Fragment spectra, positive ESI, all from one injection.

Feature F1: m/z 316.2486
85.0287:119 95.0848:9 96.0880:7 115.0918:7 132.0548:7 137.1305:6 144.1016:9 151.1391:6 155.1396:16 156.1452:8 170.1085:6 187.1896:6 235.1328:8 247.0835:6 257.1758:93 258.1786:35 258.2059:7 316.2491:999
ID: Lipid: CAR 10:0 (C17H33NO4, [M+H]+). Elutes at 4.4 min.
Assigned peaks: 85.0287 C4H5O2+ | 95.0848 C7H11+ | 144.1016 C7H14NO2+ | 257.1758 C14H25O4+ (C3H9N lost) | 258.2059 C14H28NO3+ (C3H6O lost) | 316.2491 C17H34NO4+ precursor

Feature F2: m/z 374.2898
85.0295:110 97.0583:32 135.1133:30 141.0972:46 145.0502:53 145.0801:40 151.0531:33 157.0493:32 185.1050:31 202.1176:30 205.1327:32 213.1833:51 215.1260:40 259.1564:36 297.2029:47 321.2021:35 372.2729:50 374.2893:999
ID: acylcarnitine; CAR 13:0;O; C20H39NO5; [M+H]+. Elutes at 4.5 min.
Assigned peaks: 85.0295 C4H5O2+ | 145.0502 C6H9O4+ | 157.0493 C7H9O4+ | 213.1833 C13H25O2+ | 215.1260 C11H19O4+ | 259.1564 C13H23O5+ | 297.2029 C17H29O4+ (C3H11NO lost) | 374.2893 C20H40NO5+ precursor

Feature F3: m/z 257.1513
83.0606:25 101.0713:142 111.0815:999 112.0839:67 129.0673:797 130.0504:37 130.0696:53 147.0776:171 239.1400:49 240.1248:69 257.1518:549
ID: Likely formula C12H20N2O4 ([M+H]+, ion C12H21N2O4+). Class: Carboxylic acids and derivatives. Elutes at 2.8 min.
Chance of each structure for C12H20N2O4 [M+H]+: N(2)-[(2E)-3-methylhex-2-enoyl]-glutamine, CCCC(C)=CC(=O)NC(CCC(N)=O)C(=O)O 0.30 | not listed 0.70
Assigned peaks: 101.0713 C4H9N2O+ | 111.0815 C7H11O+ | 129.0673 C5H9N2O2+ | 147.0776 C5H11N2O3+ | 239.1400 C12H19N2O3+ (H2O lost) | 240.1248 C12H18NO4+ (NH3 lost) | 257.1518 C12H21N2O4+ precursor

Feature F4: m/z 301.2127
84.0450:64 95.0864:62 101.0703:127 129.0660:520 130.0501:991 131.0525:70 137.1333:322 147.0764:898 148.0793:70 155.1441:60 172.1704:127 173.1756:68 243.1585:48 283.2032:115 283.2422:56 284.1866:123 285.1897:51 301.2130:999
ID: Likely formula C15H28N2O4 ([M+H]+, ion C15H29N2O4+). Class: Carboxylic acids and derivatives. Elutes at 4.1 min.
Chance of each structure for C15H28N2O4 [M+H]+: Gln-C10:0, CCCCCCCCCC(=O)NC(CCC(N)=O)C(=O)O 0.30 | not listed 0.70
Assigned peaks: 84.0450 C4H6NO+ | 95.0864 C7H11+ | 101.0703 C4H9N2O+ | 129.0660 C5H9N2O2+ | 130.0501 C5H8NO3+ | 137.1333 C10H17+ | 147.0764 C5H11N2O3+ | 155.1441 C10H19O+ | 172.1704 C10H22NO+ | 243.1585 C13H23O4+ (C2H6N2 lost) | 283.2032 C15H27N2O3+ (H2O lost) | 284.1866 C15H26NO4+ (NH3 lost) | 301.2130 C15H29N2O4+ precursor

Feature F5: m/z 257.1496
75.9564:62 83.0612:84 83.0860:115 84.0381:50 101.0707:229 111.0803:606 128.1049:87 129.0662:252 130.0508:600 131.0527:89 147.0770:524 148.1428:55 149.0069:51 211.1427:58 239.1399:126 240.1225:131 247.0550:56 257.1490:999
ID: Likely formula C12H20N2O4 ([M+H]+, ion C12H21N2O4+). Class: Carboxylic acids and derivatives. Elutes at 2.6 min.
Chance of each structure for C12H20N2O4 [M+H]+: N(2)-[(2E)-3-methylhex-2-enoyl]-glutamine, CCCC(C)=CC(=O)NC(CCC(N)=O)C(=O)O 0.30 | 5-amino-2-(hept-2-enoylamino)-5-oxopentanoic acid, CCCCC=CC(=O)NC(CCC(N)=O)C(=O)O (in silico) 0.03 | not listed 0.67
Assigned peaks: 83.0612 C4H7N2+ | 83.0860 C6H11+ | 101.0707 C4H9N2O+ | 111.0803 C7H11O+ | 129.0662 C5H9N2O2+ | 130.0508 C5H8NO3+ | 147.0770 C5H11N2O3+ | 211.1427 C11H19N2O2+ (CH2O2 lost) | 239.1399 C12H19N2O3+ (H2O lost) | 240.1225 C12H18NO4+ (NH3 lost) | 257.1490 C12H21N2O4+ precursor

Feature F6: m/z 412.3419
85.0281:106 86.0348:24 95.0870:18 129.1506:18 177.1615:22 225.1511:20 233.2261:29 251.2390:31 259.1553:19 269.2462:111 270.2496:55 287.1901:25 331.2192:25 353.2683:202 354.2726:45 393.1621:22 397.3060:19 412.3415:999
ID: Composition C24H46NO4+; not identified further. Class: Fatty Acyls. Elutes at 6.1 min.
Assigned peaks: 85.0281 C4H5O2+ | 95.0870 C7H11+ | 233.2261 C17H29+ | 251.2390 C17H31O+ | 269.2462 C17H33O2+ | 353.2683 C21H37O4+ (C3H9N lost) | 412.3415 C24H46NO4+ precursor

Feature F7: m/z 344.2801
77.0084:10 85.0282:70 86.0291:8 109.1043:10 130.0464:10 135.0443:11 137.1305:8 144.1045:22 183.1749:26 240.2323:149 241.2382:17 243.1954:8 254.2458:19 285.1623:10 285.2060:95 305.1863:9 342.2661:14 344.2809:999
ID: Composition C19H38NO4+; not identified further. Class: Fatty Acyls. Elutes at 4.9 min.
Assigned peaks: 85.0282 C4H5O2+ | 135.0443 C8H7O2+ | 183.1749 C12H23O+ | 240.2323 C15H30NO+ | 243.1954 C14H27O3+ | 254.2458 C16H32NO+ (C3H6O3 lost) | 285.2060 C16H29O4+ (C3H9N lost) | 344.2809 C19H38NO4+ precursor

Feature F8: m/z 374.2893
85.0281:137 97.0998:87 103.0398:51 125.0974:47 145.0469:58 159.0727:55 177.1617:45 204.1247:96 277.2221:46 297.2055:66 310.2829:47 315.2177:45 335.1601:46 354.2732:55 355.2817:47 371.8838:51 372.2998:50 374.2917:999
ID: Lipid: CAR 13:0;O (C20H39NO5, [M+H]+). Only the carbons, unsaturation and extra oxygens of the chain are known. Elutes at 4.5 min.
Assigned peaks: 85.0281 C4H5O2+ | 97.0998 C7H13+ | 103.0398 C4H7O3+ | 125.0974 C8H13O+ | 204.1247 C9H18NO4+ | 297.2055 C17H29O4+ (C3H11NO lost) | 315.2177 C17H31O5+ (C3H9N lost) | 374.2917 C20H40NO5+ precursor

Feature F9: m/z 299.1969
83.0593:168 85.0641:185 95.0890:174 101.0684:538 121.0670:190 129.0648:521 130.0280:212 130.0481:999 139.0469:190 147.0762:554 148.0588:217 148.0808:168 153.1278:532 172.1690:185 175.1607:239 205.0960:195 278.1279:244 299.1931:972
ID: Composition C15H27N2O4+; not identified further. Class: Carboxylic acids and derivatives. Elutes at 4.0 min.
Assigned peaks: 83.0593 C4H7N2+ | 85.0641 C5H9O+ | 129.0648 C5H9N2O2+ | 130.0481 C5H8NO3+ | 147.0762 C5H11N2O3+ | 148.0588 C5H10NO4+ | 153.1278 C10H17O+ | 172.1690 C10H22NO+ | 299.1931 C15H27N2O4+ precursor

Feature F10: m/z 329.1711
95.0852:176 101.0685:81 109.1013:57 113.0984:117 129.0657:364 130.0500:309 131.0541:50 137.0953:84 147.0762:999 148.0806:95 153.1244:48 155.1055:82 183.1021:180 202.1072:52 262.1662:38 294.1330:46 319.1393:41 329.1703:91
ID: Likely formula C15H24N2O6 ([M+H]+, ion C15H25N2O6+). Class: Carboxylic acids and derivatives. Elutes at 3.0 min.
Assigned peaks: 95.0852 C7H11+ | 109.1013 C8H13+ | 129.0657 C5H9N2O2+ | 130.0500 C5H8NO3+ | 137.0953 C9H13O+ | 147.0762 C5H11N2O3+ | 155.1055 C9H15O2+ | 183.1021 C10H15O3+ | 202.1072 C9H16NO4+ | 294.1330 C15H20NO5+ (H2O + NH3 lost) | 329.1703 C15H25N2O6+ precursor

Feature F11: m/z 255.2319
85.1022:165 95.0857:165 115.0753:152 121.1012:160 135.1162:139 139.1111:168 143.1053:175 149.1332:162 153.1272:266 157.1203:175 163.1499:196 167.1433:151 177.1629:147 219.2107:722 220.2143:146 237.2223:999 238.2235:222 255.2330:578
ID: Composition C16H31O2+; not identified further. Elutes at 7.2 min.
Assigned peaks: 85.1022 C6H13+ | 95.0857 C7H11+ | 115.0753 C6H11O2+ | 121.1012 C9H13+ | 135.1162 C10H15+ | 139.1111 C9H15O+ | 143.1053 C8H15O2+ | 153.1272 C10H17O+ | 167.1433 C11H19O+ (C5H12O lost) | 177.1629 C13H21+ (C3H10O2 lost) | 219.2107 C16H27+ (2 H2O lost) | 237.2223 C16H29O+ (H2O lost) | 255.2330 C16H31O2+ precursor

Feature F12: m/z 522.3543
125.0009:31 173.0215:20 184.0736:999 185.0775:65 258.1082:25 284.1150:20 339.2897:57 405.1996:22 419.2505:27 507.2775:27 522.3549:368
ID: Composition C26H53NO7P+; not identified further. Class: Glycerophospholipids. Elutes at 5.9 min.
Assigned peaks: 339.2897 C21H39O3+ | 522.3549 C26H53NO7P+ precursor

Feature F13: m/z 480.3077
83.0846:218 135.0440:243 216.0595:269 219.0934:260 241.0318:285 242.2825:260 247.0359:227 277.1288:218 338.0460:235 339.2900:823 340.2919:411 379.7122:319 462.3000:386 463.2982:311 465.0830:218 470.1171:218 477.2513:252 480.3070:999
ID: [M+H]+ of LPE 18:1, C23H46NO7P (rule-based lipid annotation). Elutes at 6.0 min.
Assigned peaks: 83.0846 C6H11+ | 135.0440 C8H7O2+ | 242.2825 C16H36N+ | 247.0359 C9H12O6P+ | 339.2900 C21H39O3+ | 462.3000 C23H45NO6P+ (H2O lost) | 480.3070 C23H47NO7P+ precursor

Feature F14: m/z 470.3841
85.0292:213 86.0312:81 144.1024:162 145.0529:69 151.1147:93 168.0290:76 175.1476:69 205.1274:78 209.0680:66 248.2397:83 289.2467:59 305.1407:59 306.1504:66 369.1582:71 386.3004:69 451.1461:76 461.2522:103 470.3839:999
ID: [M+H]+ of CAR 20:1;O, C27H51NO5 (rule-based lipid annotation). Elutes at 6.2 min.
Assigned peaks: 85.0292 C4H5O2+ | 144.1024 C7H14NO2+ | 175.1476 C13H19+ | 248.2397 C17H30N+ | 470.3839 C27H52NO5+ precursor

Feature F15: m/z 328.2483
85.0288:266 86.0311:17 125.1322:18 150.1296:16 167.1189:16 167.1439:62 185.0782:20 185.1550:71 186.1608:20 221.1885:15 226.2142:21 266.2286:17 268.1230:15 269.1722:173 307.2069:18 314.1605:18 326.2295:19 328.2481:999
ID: Composition C18H34NO4+; not identified further. Class: Fatty Acyls. Elutes at 4.3 min.
Assigned peaks: 85.0288 C4H5O2+ | 125.1322 C9H17+ | 150.1296 C10H16N+ | 167.1439 C11H19O+ | 185.1550 C11H21O2+ | 221.1885 C15H25O+ | 226.2142 C14H28NO+ | 269.1722 C15H25O4+ (C3H9N lost) | 328.2481 C18H34NO4+ precursor

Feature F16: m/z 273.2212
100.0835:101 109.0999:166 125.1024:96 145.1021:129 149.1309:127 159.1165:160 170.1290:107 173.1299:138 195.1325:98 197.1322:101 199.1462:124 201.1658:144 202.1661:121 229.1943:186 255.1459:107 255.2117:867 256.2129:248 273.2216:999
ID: Composition C19H29O+; not identified further. Elutes at 3.7 min.
Chance of each structure for C19H28O [M+H]+: 5a-Androst-3-en-17-one, CC12CCC3C(CCC4C=CCCC43C)C1CCC2=O 0.11 | 2-Androstenone, CC12CCC3C(CCC4CC=CCC43C)C1CCC2=O 0.04 | CC12CCC3C(CC=C4CCCCC43C)C1CCC2=O 0.03 | not listed 0.82
Assigned peaks: 109.0999 C8H13+ | 145.1021 C11H13+ | 149.1309 C11H17+ | 159.1165 C12H15+ | 199.1462 C15H19+ (C4H10O lost) | 201.1658 C15H21+ (C4H8O lost) | 229.1943 C17H25+ (C2H4O lost) | 255.2117 C19H27+ (H2O lost) | 273.2216 C19H29O+ precursor

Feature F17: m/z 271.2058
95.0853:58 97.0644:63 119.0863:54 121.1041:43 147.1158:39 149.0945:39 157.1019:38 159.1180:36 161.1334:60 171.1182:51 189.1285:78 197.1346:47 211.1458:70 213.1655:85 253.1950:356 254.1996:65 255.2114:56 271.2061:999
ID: Composition C19H27O+; not identified further. Class: Steroids and steroid derivatives. Possibly formed in the source. Elutes at 3.8 min.
Assigned peaks: 95.0853 C7H11+ | 97.0644 C6H9O+ | 119.0863 C9H11+ | 147.1158 C11H15+ | 149.0945 C10H13O+ | 157.1019 C12H13+ | 159.1180 C12H15+ | 161.1334 C12H17+ | 171.1182 C13H15+ | 189.1285 C13H17O+ (C6H10 lost) | 197.1346 C15H17+ (C4H10O lost) | 211.1458 C16H19+ (C3H8O lost) | 213.1655 C16H21+ (C3H6O lost) | 253.1950 C19H25+ (H2O lost) | 271.2061 C19H27O+ precursor

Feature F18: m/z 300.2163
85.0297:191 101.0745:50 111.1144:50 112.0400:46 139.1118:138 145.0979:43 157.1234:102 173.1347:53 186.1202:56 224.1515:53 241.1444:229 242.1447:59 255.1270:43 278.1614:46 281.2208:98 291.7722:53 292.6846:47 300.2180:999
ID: [M+H]+ of CAR 9:1, C16H29NO4 (rule-based lipid annotation). Elutes at 3.8 min.
Assigned peaks: 85.0297 C4H5O2+ | 112.0400 C5H6NO2+ | 139.1118 C9H15O+ | 157.1234 C9H17O2+ | 241.1444 C13H21O4+ (C3H9N lost) | 300.2180 C16H30NO4+ precursor

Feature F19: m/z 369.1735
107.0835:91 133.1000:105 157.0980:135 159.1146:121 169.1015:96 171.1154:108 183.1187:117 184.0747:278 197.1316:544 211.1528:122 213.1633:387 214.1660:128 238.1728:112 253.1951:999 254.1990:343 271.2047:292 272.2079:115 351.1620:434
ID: C19H28O5S, [M+H]+: dehydroepiandrosterone sulfate or an isomer (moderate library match). CC12CCC3C(CC=C4CC(OS(=O)(=O)O)CCC43C)C1CCC2=O. Belongs to Steroids and steroid derivatives. Elutes at 3.8 min.
Assigned peaks: 133.1000 C10H13+ | 169.1015 C13H13+ | 171.1154 C13H15+ | 197.1316 C15H17+ | 211.1528 C13H23S+ | 213.1633 C16H21+ | 271.2047 C19H27O+ (H2O4S lost) | 351.1620 C19H27O4S+ (H2O lost)

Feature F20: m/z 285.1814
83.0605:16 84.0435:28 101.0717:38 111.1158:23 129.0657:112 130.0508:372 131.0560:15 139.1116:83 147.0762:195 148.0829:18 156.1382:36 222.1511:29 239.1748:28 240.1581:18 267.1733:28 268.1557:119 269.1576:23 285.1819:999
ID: Composition C14H25N2O4+; not identified further. Class: Carboxylic acids and derivatives. Elutes at 3.6 min.
Assigned peaks: 83.0605 C4H7N2+ | 84.0435 C4H6NO+ | 101.0717 C4H9N2O+ | 111.1158 C8H15+ | 129.0657 C5H9N2O2+ | 130.0508 C5H8NO3+ | 139.1116 C9H15O+ | 147.0762 C5H11N2O3+ | 156.1382 C9H18NO+ | 222.1511 C13H20NO2+ (CH5NO2 lost) | 239.1748 C13H23N2O2+ (CH2O2 lost) | 240.1581 C13H22NO3+ (CH3NO lost) | 267.1733 C14H23N2O3+ (H2O lost) | 268.1557 C14H22NO4+ (NH3 lost) | 285.1819 C14H25N2O4+ precursor

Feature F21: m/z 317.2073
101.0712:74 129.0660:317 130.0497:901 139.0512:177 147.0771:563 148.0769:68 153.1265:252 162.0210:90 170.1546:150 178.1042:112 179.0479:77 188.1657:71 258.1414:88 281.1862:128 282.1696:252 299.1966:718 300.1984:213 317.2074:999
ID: Likely formula C15H28N2O5 ([M+H]+, ion C15H29N2O5+). Class: Carboxylic acids and derivatives. Elutes at 3.6 min.
Chance of each structure for C15H28N2O5 [M+H]+: 3-hydroxydecanoyl glutamine, CCCCCCCC(O)CC(=O)NC(CCC(N)=O)C(=O)O (in silico) 0.09 | NC(=O)CCC(NC(=O)CCCCCCCCCO)C(=O)O (in silico) 0.04 | not listed 0.87
Assigned peaks: 101.0712 C4H9N2O+ | 129.0660 C5H9N2O2+ | 130.0497 C5H8NO3+ | 139.0512 C6H7N2O2+ | 147.0771 C5H11N2O3+ | 148.0769 C9H10NO+ | 153.1265 C10H17O+ | 170.1546 C10H20NO+ | 188.1657 C10H22NO2+ | 281.1862 C15H25N2O3+ (2 H2O lost) | 282.1696 C15H24NO4+ (H2O + NH3 lost) | 299.1966 C15H27N2O4+ (H2O lost) | 317.2074 C15H29N2O5+ precursor

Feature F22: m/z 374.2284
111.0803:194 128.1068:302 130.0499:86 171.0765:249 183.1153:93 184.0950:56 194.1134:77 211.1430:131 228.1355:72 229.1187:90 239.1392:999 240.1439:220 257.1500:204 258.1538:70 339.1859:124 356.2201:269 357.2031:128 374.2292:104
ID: Likely formula C17H31N3O6 ([M+H]+, ion C17H32N3O6+). Class: Carboxylic acids and derivatives. Elutes at 3.0 min.
Chance of each structure for C17H31N3O6 [M+H]+: CCCCC(O)CC(=O)NC(CCC(N)=O)C(=O)NC(C(=O)O)C(C)C (in silico) 0.16 | not listed 0.84
Assigned peaks: 111.0803 C7H11O+ | 128.1068 C7H14NO+ | 130.0499 C5H8NO3+ | 171.0765 C7H11N2O3+ | 183.1153 C14H15+ | 194.1134 C6H16N3O4+ | 211.1430 C11H19N2O2+ | 228.1355 C10H18N3O3+ | 229.1187 C10H17N2O4+ | 239.1392 C12H19N2O3+ | 257.1500 C12H21N2O4+ | 356.2201 C17H30N3O5+ (H2O lost) | 357.2031 C17H29N2O6+ (NH3 lost) | 374.2292 C17H32N3O6+ precursor

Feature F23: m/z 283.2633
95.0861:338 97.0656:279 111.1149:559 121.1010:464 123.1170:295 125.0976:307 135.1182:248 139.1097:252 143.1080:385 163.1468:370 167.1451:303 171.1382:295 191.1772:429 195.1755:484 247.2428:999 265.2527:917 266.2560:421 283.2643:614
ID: Composition C18H35O2+; not identified further. Elutes at 7.7 min.
Assigned peaks: 95.0861 C7H11+ | 97.0656 C6H9O+ | 121.1010 C9H13+ | 123.1170 C9H15+ | 125.0976 C8H13O+ | 135.1182 C10H15+ | 143.1080 C8H15O2+ | 167.1451 C11H19O+ | 171.1382 C10H19O2+ | 195.1755 C13H23O+ (C5H12O lost) | 247.2428 C18H31+ (2 H2O lost) | 265.2527 C18H33O+ (H2O lost) | 283.2643 C18H35O2+ precursor

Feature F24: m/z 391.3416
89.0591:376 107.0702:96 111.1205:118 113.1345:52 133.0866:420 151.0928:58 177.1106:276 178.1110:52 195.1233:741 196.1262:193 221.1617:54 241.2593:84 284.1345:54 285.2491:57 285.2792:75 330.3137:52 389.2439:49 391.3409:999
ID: Likely formula C22H46O5 ([M+H]+, ion C22H47O5+). Class: Organooxygen compounds. Elutes at 7.4 min.
Chance of each structure for C22H46O5 [M+H]+: 2-[2-[2-(2-tetradecoxyethoxy)ethoxy]ethoxy]ethanol, CCCCCCCCCCCCCCOCCOCCOCCOCCO 0.48 | not listed 0.52
Assigned peaks: 107.0702 C4H11O3+ | 195.1233 C8H19O5+ | 285.2792 C18H37O2+ | 391.3409 C22H47O5+ precursor

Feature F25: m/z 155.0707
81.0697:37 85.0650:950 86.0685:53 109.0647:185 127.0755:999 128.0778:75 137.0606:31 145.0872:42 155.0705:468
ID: Composition C8H11O3+; not identified further. Elutes at 2.9 min.
Assigned peaks: 85.0650 C5H9O+ (C3H2O2 lost) | 109.0647 C7H9O+ (CH2O2 lost) | 127.0755 C7H11O2+ (CO lost) | 155.0705 C8H11O3+ precursor

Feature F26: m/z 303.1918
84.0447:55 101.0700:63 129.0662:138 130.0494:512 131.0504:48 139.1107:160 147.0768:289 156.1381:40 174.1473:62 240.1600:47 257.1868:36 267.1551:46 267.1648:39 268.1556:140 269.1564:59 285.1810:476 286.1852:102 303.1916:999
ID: Likely formula C14H26N2O5 ([M+H]+, ion C14H27N2O5+). Class: Carboxylic acids and derivatives. Elutes at 3.2 min.
Assigned peaks: 84.0447 C4H6NO+ | 101.0700 C4H9N2O+ | 129.0662 C5H9N2O2+ | 130.0494 C5H8NO3+ | 139.1107 C9H15O+ | 147.0768 C5H11N2O3+ | 156.1381 C9H18NO+ | 174.1473 C9H20NO2+ | 240.1600 C13H22NO3+ (CH5NO2 lost) | 257.1868 C13H25N2O3+ (CH2O2 lost) | 268.1556 C14H22NO4+ (H2O + NH3 lost) | 285.1810 C14H25N2O4+ (H2O lost) | 303.1916 C14H27N2O5+ precursor

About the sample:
Sample origin: Homo sapiens
MS platform: maXis
Run details: method: reverse phase C18, positive ESI, Maxis Impact II; time: Week 7; clinical group: healthy; material: skin swab, armpit
Study: Lululemon clothes study
Keywords: clothes, beauty
MassIVE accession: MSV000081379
